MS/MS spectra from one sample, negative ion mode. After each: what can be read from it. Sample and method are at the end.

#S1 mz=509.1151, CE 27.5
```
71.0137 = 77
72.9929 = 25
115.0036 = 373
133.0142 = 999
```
Level 4: C19H25O16-.
Peak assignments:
71.0137 C3H3O2-
115.0036 C4H3O4-
133.0142 C4H5O5-

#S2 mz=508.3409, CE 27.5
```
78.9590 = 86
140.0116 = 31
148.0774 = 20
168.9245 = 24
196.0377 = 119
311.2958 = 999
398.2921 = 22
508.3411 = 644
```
Lipid: LPE 20:0 (C25H52NO7P, [M-H]-).
Peak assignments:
78.9590 O3P-
196.0377 C5H11NO5P-
311.2958 C20H39O2-
508.3411 C25H51NO7P- precursor

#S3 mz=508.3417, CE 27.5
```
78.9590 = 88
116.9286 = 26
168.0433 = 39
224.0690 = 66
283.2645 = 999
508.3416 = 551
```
C25H51NO7P-; most likely C25H52NO7P as [M-H]-. No structure assigned. Class: Glycerophospholipids. Estimated probability 0.99.
Peak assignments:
78.9590 O3P-
224.0690 C7H15NO5P-
283.2645 C18H35O2-
508.3416 C25H51NO7P- precursor
Candidates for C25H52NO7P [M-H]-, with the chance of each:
CCCCCCCCCCCCCCCCCC(=O)OCC(O)COP(=O)(O)OCCN(C)C, p=0.47
none of these, p=0.53

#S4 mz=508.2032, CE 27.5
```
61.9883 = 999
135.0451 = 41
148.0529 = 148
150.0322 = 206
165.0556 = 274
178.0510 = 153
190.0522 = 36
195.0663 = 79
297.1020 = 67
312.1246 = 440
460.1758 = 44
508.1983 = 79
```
Unknown.

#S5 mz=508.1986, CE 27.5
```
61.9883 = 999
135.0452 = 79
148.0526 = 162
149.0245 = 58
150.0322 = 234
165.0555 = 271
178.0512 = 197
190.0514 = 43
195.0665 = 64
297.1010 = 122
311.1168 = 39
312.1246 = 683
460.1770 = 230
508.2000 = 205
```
The ion is C28H30NO8-. Estimated probability 1.00.
Peak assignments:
135.0452 C8H7O2-
148.0526 C9H8O2-•
149.0245 C8H5O3-
150.0322 C8H6O3-•
165.0555 C9H9O3-
178.0512 C9H8NO3-
190.0514 C10H8NO3-
195.0665 C10H11O4-
297.1010 C17H15NO4-•
312.1246 C18H18NO4-
460.1770 C27H26NO6- (loss of CH4O2)
508.2000 C28H30NO8- precursor

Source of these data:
Species named by the depositors: Coptis chinensis
MS platform: Q Exactive
Study: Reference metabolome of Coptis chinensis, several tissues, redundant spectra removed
